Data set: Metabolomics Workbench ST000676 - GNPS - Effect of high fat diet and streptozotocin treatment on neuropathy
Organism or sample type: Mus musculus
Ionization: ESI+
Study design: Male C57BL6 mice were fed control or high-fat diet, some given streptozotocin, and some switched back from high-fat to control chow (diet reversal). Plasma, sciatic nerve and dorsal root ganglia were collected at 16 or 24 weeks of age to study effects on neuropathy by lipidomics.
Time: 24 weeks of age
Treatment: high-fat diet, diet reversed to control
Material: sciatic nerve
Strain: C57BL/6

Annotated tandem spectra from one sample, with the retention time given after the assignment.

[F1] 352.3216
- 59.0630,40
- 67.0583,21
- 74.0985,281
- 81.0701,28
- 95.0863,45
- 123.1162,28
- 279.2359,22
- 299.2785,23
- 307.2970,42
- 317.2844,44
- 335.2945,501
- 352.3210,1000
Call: Ion formula C22H42NO2+; adduct and structure open. Estimated probability 0.99. Retention 2.15 min.
Peaks: 81.0701: C6H9+; 95.0863: C7H11+; 123.1162: C9H15+; 317.2844: C22H37O+; 335.2945: C22H39O2+; 352.3210: precursor

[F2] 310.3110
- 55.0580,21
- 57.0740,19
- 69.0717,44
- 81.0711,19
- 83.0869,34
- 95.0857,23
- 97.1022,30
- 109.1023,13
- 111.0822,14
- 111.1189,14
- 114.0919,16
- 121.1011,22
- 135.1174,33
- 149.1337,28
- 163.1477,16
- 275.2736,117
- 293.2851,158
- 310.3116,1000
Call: Ion formula C20H40NO+; adduct and structure open. Likely class: Fatty Acyls. Estimated probability 0.99. Retention 3.62 min.
Peaks: 95.0857: C7H11+; 97.1022: C7H13+; 109.1023: C8H13+; 114.0919: C6H12NO+; 121.1011: C9H13+; 135.1174: C10H15+; 149.1337: C11H17+; 163.1477: C12H19+; 275.2736: C20H35+; 293.2851: C20H37O+; 310.3116: precursor

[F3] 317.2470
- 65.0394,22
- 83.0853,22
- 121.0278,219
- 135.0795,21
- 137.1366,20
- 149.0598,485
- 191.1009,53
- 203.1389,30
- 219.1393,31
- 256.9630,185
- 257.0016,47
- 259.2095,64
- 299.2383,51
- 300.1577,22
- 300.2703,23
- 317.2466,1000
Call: Ion formula C21H33O2+; adduct and structure open. Estimated probability 0.97. Retention 2.85 min.
Peaks: 65.0394: C5H5+; 83.0853: C6H11+; 121.0278: C7H5O2+; 135.0795: C9H11O+; 149.0598: C9H9O2+; 219.1393: C14H19O2+; 299.2383: C21H31O+; 317.2466: precursor

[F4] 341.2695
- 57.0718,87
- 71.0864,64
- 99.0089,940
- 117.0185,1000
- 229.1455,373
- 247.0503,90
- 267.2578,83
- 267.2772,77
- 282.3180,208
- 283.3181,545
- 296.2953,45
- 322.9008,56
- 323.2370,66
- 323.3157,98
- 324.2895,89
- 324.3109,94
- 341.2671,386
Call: C20H37O4+; most likely C20H36O4 as [M+H]+. No structure assigned. Likely class: Fatty Acyls. Estimated probability 0.96. Retention 3.45 min.
Possible structures for C20H36O4 [M+H]+ (probability): Bis(2-ethylhexyl), CCCCC(CC)COC(=O)C=CC(=O)OCC(CC)CCCC: 30%; 2-Butenedioic acid (2Z)-, dioctyl ester, CCCCCCCCOC(=O)C=CC(=O)OCCCCCCCC: 15%; bis(6-methylheptyl) (Z)-but-2-enedioate, CC(C)CCCCCOC(=O)C=CC(=O)OCCCCCC(C)C: 6%; bis(2,4,4-trimethylpentyl) (E)-but-2-enedioate, CC(COC(=O)C=CC(=O)OCC(C)CC(C)(C)C)CC(C)(C)C: 4%; 1-O-pentyl 4-O-undecyl (Z)-but-2-enedioate, CCCCCCCCCCCOC(=O)C=CC(=O)OCCCCC: 3%; none of these: 42%
Peaks: 71.0864: C5H11+; 99.0089: C4H3O3+; 117.0185: C4H5O4+; 341.2671: precursor

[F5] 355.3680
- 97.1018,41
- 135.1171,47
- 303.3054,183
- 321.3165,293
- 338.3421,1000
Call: Best ion formula, uncertain: C22H47N2O+. Estimated probability 0.81. Retention 4.53 min.
Peaks: 97.1018: C7H13+; 135.1171: C10H15+; 338.3421: C22H44NO+

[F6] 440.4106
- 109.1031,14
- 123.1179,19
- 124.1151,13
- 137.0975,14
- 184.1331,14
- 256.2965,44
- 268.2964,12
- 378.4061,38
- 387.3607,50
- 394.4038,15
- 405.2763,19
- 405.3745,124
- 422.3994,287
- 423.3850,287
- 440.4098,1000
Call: Ion formula C27H54NO3+; adduct and structure open. Estimated probability 0.98. Retention 2.99 min.
Peaks: 123.1179: C9H15+; 184.1331: C10H18NO2+; 387.3607: C27H47O+; 394.4038: C26H52NO+; 405.3745: C27H49O2+; 422.3994: C27H52NO2+; 423.3850: C27H51O3+; 440.4098: precursor

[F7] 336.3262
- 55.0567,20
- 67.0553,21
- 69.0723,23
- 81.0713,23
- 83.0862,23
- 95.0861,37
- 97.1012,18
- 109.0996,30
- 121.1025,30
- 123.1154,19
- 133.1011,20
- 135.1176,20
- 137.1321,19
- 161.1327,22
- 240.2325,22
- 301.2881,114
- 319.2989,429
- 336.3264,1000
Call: Ion formula C22H42NO+; adduct and structure open. Estimated probability 0.99. Retention 3.83 min.
Peaks: 67.0553: C5H7+; 83.0862: C6H11+; 95.0861: C7H11+; 97.1012: C7H13+; 133.1011: C10H13+; 135.1176: C10H15+; 137.1321: C10H17+; 161.1327: C12H17+; 240.2325: C15H30NO+; 301.2881: C22H37+; 319.2989: C22H39O+; 336.3264: precursor

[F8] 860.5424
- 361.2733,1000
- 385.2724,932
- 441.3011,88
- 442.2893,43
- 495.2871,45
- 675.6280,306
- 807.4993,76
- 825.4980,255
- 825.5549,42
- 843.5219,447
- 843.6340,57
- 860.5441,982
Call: Best ion formula, uncertain: C48H79NO10P+. Retention 4.71 min.
Peaks: 361.2733: C23H37O3+; 495.2871: C27H44O6P+; 807.4993: C48H72O8P+; 843.5219: C48H76O10P+; 860.5441: precursor

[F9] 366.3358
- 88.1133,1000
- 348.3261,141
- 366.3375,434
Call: Ion formula C23H44NO2+; adduct and structure open. Estimated probability 0.99. Retention 4.19 min.
Possible structures for C23H43NO2 [M+H]+ (probability): N-pentyl-11-[(2S,3R)-3-pentyloxiran-2-yl]undec-9-enamide, CCCCCNC(=O)CCCCCCCC=CCC1OC1CCCCC: 25%; none of these: 75%
Peaks: 88.1133: C5H14N+; 348.3261: C23H42NO+; 366.3375: precursor

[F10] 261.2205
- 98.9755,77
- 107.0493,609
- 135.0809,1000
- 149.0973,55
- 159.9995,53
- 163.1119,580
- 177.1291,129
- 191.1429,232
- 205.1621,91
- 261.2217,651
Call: Ion formula C18H29O+; adduct and structure open. Estimated probability 0.96. Retention 1.89 min.
Peaks: 107.0493: C7H7O+; 135.0809: C9H11O+; 149.0973: C10H13O+; 163.1119: C11H15O+; 191.1429: C13H19O+; 261.2217: precursor

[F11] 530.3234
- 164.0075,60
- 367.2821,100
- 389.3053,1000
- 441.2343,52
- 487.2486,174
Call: Lipid: LPE 22:4 (C27H48NO7P, [M+H]+). Retention 1.80 min.
Peaks: 389.3053: C25H41O3+

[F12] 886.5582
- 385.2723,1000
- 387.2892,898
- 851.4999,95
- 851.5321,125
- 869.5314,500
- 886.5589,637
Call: C50H81NO10P+; most likely C50H77O10P as [M+NH4]+. No structure assigned. Likely class: Glycerophospholipids. Estimated probability 0.97. Retention 4.97 min.
Peaks: 387.2892: C25H39O3+; 869.5314: C50H78O10P+; 886.5589: precursor

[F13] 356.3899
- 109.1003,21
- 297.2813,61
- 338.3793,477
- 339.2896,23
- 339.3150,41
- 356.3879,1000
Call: C23H50NO+; most likely C23H49NO as [M+H]+. No structure assigned. Estimated probability 0.91. Retention 2.67 min.
Possible structures for C23H49NO [M+H]+ (probability): 1-(icosylamino)propan-2-ol, CCCCCCCCCCCCCCCCCCCCNCC(C)O: 17%; 1-aminotricosan-2-ol, CCCCCCCCCCCCCCCCCCCCCC(O)CN: 10%; 18-(pentylamino)octadecan-7-ol, CCCCCCC(O)CCCCCCCCCCCNCCCCC: 10%; none of these: 63%
Peaks: 109.1003: C8H13+; 338.3793: C23H48N+; 356.3879: precursor

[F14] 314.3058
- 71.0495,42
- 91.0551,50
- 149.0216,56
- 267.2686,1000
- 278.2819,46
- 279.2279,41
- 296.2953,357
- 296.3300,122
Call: C19H40NO2+; most likely C19H39NO2 as [M+H]+. No structure assigned. Estimated probability 0.92. Retention 3.10 min.
Peaks: 71.0495: C4H7O+; 91.0551: C7H7+; 267.2686: C18H35O+; 296.2953: C19H38NO+

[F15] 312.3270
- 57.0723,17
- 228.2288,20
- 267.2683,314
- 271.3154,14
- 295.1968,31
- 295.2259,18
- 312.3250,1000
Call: Ion formula C20H42NO+; adduct and structure open. Estimated probability 0.99. Retention 3.36 min.
Peaks: 267.2683: C18H35O+; 312.3250: precursor

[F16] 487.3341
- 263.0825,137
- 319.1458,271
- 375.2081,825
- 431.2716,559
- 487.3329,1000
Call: C30H48O3P+; most likely C30H47O3P as [M+H]+. No structure assigned. Likely class: Benzene and substituted derivatives. Estimated probability 0.98. Retention 4.94 min.
Possible structures for C30H47O3P [M+H]+ (probability): CCP(=O)(Oc1ccc(C(C)(C)C)cc1C(C)(C)C)Oc1ccc(C(C)(C)C)cc1C(C)(C)C (in silico): 8%; bis(2,4-ditert-butyl-6-methylphenyl) hydrogen phosphite, Cc1cc(C(C)(C)C)cc(C(C)(C)C)c1OP(O)Oc1c(C)cc(C(C)(C)C)cc1C(C)(C)C: 6%; bis(2,4-ditert-butylphenyl) ethyl phosphite, CCOP(Oc1ccc(C(C)(C)C)cc1C(C)(C)C)Oc1ccc(C(C)(C)C)cc1C(C)(C)C: 4%; bis(2,6-ditert-butyl-4-methylphenyl) hydrogen phosphite, Cc1cc(C(C)(C)C)c(OP(O)Oc2c(C(C)(C)C)cc(C)cc2C(C)(C)C)c(C(C)(C)C)c1: 4%; none of these: 78%
Peaks: 263.0825: C14H16O3P+; 319.1458: C18H24O3P+; 375.2081: C22H32O3P+; 431.2716: C26H40O3P+; 487.3329: precursor

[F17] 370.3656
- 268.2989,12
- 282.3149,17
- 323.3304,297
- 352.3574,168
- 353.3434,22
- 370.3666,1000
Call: C23H48NO2+; most likely C23H47NO2 as [M+H]+. No structure assigned. Estimated probability 0.96. Retention 5.08 min.
Peaks: 268.2989: C18H38N+; 282.3149: C19H40N+; 323.3304: C22H43O+; 352.3574: C23H46NO+; 353.3434: C23H45O2+; 370.3666: precursor

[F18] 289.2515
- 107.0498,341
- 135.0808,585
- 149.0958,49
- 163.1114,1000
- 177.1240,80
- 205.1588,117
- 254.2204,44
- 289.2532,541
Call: Ion formula C20H33O+; adduct and structure open. Estimated probability 0.99. Retention 2.54 min.
Peaks: 107.0498: C7H7O+; 135.0808: C9H11O+; 149.0958: C10H13O+; 163.1114: C11H15O+; 205.1588: C14H21O+; 289.2532: precursor

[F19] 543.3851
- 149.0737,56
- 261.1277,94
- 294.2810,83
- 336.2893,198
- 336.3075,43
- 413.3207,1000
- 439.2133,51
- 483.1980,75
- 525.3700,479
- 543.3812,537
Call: C29H55N2O5S+; most likely C29H54N2O5S as [M+H]+. No structure assigned. Likely class: Fatty Acyls. Estimated probability 0.93. Retention 3.29 min.
Possible structures for C29H54N2O5S [M+H]+ (probability): CCCCCCCCC=CCCCCCCCC(=O)SCCNC(=O)CCNC(=O)C(O)C(C)(C)CO (in silico): 17%; none of these: 83%
Peaks: 149.0737: C5H13N2OS+; 294.2810: C19H36NO+; 336.2893: C21H38NO2+; 413.3207: C23H45N2O2S+; 525.3700: C29H53N2O4S+; 543.3812: precursor

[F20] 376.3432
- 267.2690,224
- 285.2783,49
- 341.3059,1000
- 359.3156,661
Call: C21H46NO4+; most likely C21H42O4 as [M+NH4]+. No structure assigned. Likely class: Glycerolipids. Estimated probability 1.00. Retention 3.68 min.
Peaks: 267.2690: C18H35O+; 285.2783: C18H37O2+; 341.3059: C21H41O3+; 359.3156: C21H43O4+

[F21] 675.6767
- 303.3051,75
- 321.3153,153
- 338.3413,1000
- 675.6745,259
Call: Ion formula C44H87N2O2+; adduct and structure open. Likely class: Fatty Acyls. Estimated probability 0.98. Retention 4.49 min.
Peaks: 303.3051: C22H39+; 321.3153: C22H41O+; 338.3413: C22H44NO+; 675.6745: precursor

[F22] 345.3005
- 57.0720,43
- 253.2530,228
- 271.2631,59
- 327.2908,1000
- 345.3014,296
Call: Ion formula C20H41O4+; adduct and structure open. Likely class: Glycerolipids. Estimated probability 1.00. Retention 3.15 min.
Peaks: 253.2530: C17H33O+; 271.2631: C17H35O2+; 327.2908: C20H39O3+; 345.3014: precursor

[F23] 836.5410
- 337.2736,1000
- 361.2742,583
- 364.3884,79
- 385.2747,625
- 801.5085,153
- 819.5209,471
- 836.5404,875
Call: C46H79NO10P+; most likely C46H75O10P as [M+NH4]+. No structure assigned. Likely class: Glycerophospholipids. Estimated probability 0.98. Retention 4.70 min.
Peaks: 337.2736: C21H37O3+; 361.2742: C23H37O3+; 385.2747: C25H37O3+; 801.5085: C46H74O9P+; 819.5209: C46H76O10P+; 836.5404: precursor
